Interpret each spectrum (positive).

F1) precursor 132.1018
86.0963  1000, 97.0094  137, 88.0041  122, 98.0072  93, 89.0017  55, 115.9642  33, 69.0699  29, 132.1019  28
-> C6H14NO2+; most likely C6H13NO2 as [M+H]+. No structure assigned. Likely class: Carboxylic acids and derivatives. Elutes at 356 s.
Chance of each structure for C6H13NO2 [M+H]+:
  Leucine, CC(C)CC(N)C(=O)O (13%)
  Isoleucine, CCC(C)C(N)C(=O)O (6%)
  Norleucine, CCCCC(N)C(=O)O (4%)
  none of these (77%)

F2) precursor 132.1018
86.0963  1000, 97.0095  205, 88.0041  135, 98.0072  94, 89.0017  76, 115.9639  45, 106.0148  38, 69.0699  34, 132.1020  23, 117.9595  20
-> C6H14NO2+; most likely C6H13NO2 as [M+H]+. No structure assigned. Elutes at 359 s.
Chance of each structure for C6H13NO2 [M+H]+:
  Leucine, CC(C)CC(N)C(=O)O (13%)
  Isoleucine, CCC(C)C(N)C(=O)O (6%)
  Norleucine, CCCCC(N)C(=O)O (4%)
  none of these (77%)

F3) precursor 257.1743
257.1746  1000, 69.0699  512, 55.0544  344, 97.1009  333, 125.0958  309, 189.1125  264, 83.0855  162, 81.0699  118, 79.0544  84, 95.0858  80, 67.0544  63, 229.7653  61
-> Ion formula C14H25O4+; adduct and structure open. Elutes at 360 s.

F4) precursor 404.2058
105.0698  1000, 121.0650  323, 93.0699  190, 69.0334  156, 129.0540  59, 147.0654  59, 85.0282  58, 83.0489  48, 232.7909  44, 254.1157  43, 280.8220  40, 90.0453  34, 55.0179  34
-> Peaks explained: 121.0650 C8H9O+, 105.0698 C8H9+, 93.0699 C7H9+, 69.0334 C4H5O+. C22H30NO6+; most likely C22H26O6 as [M+NH4]+. No structure assigned. Elutes at 361 s.
Chance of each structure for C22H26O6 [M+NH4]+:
  Cc1ccc(C2OC3COC(c4ccc(C)cc4)OC3C(C(O)CO)O2)cc1 (47%)
  Cc1ccc(C2OCC(C(O)C(O)C3COC(c4ccc(C)cc4)O3)O2)cc1 (9%)
  Cc1ccccc1C1OC2COC(c3ccccc3C)OC2C(C(O)CO)O1 (4%)
  Cc1ccc(C2OCC(C3OC(c4ccc(C)cc4)OC3C(O)CO)O2)cc1 (3%)
  none of these (37%)

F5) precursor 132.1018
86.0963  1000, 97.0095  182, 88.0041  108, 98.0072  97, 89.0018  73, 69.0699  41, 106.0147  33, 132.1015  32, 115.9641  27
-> C6H14NO2+; most likely C6H13NO2 as [M+H]+. No structure assigned. Elutes at 362 s.
Chance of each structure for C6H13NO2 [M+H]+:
  Leucine, CC(C)CC(N)C(=O)O (13%)
  Isoleucine, CCC(C)C(N)C(=O)O (6%)
  Norleucine, CCCCC(N)C(=O)O (4%)
  none of these (77%)

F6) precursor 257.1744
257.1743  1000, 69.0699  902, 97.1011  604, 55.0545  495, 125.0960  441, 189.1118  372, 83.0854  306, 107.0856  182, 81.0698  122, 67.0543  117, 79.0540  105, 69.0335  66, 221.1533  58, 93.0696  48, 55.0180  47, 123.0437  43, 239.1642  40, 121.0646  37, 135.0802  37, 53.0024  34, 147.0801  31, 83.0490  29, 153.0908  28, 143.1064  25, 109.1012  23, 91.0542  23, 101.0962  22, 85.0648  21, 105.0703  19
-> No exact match. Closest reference: Azelaic acid, O=C(O)CCCCCCCC(=O)O ([M+H]+ 189.1121), shifted by +68.0626 (+C5H8). 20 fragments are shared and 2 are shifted. So [M+H]+ of C14H24O4. The link is tentative. Elutes at 365 s.

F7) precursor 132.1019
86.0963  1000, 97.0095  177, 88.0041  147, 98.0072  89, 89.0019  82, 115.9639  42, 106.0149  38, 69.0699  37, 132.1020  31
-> C6H14NO2+; most likely C6H13NO2 as [M+H]+. No structure assigned. Elutes at 366 s.
Chance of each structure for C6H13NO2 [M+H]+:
  Leucine, CC(C)CC(N)C(=O)O (13%)
  Isoleucine, CCC(C)C(N)C(=O)O (6%)
  Norleucine, CCCCC(N)C(=O)O (4%)
  none of these (77%)

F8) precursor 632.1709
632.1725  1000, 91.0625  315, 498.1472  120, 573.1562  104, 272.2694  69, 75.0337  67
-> Unknown. Elutes at 367 s.

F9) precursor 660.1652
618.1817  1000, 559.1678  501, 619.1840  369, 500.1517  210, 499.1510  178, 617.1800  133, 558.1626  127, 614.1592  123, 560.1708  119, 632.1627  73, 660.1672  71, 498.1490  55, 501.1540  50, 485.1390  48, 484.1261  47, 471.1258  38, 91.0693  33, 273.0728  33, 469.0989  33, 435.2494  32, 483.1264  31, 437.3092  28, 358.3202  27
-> Not annotated. Elutes at 369 s.

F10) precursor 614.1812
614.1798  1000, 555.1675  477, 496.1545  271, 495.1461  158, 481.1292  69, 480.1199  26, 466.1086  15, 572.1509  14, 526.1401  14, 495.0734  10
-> Unassigned. Elutes at 370 s.

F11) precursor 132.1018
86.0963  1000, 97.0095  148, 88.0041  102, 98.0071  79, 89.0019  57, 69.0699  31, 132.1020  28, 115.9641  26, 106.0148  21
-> C6H14NO2+; most likely C6H13NO2 as [M+H]+. No structure assigned. Likely class: Carboxylic acids and derivatives. Elutes at 370 s.
Chance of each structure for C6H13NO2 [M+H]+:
  Leucine, CC(C)CC(N)C(=O)O (13%)
  Isoleucine, CCC(C)C(N)C(=O)O (6%)
  Norleucine, CCCCC(N)C(=O)O (4%)
  none of these (77%)

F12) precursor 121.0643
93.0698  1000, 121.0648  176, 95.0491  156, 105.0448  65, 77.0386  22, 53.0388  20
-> Ion formula C8H9O+; adduct and structure open. Elutes at 373 s.

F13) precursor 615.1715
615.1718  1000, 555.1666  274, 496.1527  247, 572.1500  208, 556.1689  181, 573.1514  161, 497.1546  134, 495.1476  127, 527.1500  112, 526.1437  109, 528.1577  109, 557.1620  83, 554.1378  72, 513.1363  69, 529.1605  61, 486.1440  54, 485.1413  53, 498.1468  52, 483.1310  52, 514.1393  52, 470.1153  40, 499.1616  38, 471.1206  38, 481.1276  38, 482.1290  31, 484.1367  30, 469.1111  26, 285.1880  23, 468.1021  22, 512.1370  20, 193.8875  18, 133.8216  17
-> No confident match or formula. Elutes at 374 s.

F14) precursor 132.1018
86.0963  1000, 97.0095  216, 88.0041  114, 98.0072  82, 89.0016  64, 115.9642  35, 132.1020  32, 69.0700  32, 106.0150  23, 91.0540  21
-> C6H14NO2+; most likely C6H13NO2 as [M+H]+. No structure assigned. Elutes at 374 s.
Chance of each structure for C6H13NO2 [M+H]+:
  Leucine, CC(C)CC(N)C(=O)O (13%)
  Isoleucine, CCC(C)C(N)C(=O)O (6%)
  Norleucine, CCCCC(N)C(=O)O (4%)
  none of these (77%)

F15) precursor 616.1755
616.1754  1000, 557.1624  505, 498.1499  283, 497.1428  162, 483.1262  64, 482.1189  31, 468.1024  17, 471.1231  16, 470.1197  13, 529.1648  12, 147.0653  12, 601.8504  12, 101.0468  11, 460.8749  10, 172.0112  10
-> No annotation. Elutes at 376 s.

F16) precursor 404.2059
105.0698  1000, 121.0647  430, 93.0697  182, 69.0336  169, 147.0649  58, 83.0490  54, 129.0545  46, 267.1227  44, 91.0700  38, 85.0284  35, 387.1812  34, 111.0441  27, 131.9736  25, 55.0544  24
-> C22H30NO6+; most likely C22H26O6 as [M+NH4]+. No structure assigned. Elutes at 376 s.
Chance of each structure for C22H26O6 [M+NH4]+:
  Cc1ccc(C2OC3COC(c4ccc(C)cc4)OC3C(C(O)CO)O2)cc1 (47%)
  Cc1ccc(C2OCC(C(O)C(O)C3COC(c4ccc(C)cc4)O3)O2)cc1 (9%)
  Cc1ccccc1C1OC2COC(c3ccccc3C)OC2C(C(O)CO)O1 (4%)
  Cc1ccc(C2OCC(C3OC(c4ccc(C)cc4)OC3C(O)CO)O2)cc1 (3%)
  none of these (37%)

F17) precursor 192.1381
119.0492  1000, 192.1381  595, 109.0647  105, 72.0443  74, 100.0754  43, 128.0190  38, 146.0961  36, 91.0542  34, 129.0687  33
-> Neutral losses: C4H11N (diethylamine) to 119.0492. Putatively DEET (C12H17NO, [M+H]+): CCN(CC)C(=O)c1cccc(C)c1. Elutes at 377 s.

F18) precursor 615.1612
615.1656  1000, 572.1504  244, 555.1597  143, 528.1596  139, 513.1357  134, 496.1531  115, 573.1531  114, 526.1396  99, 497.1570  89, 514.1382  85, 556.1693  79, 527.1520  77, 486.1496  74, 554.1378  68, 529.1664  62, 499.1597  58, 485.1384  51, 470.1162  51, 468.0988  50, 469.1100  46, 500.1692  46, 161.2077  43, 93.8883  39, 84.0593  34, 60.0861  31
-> Unknown. Elutes at 377 s.

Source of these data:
Species: Mus musculus
Acquired on: Q Exactive
Extract: 70% methanol
Material: blood serum
Title: BAAT knockout mouse metabolome
Keywords: Mouse, bile acid, BAAT
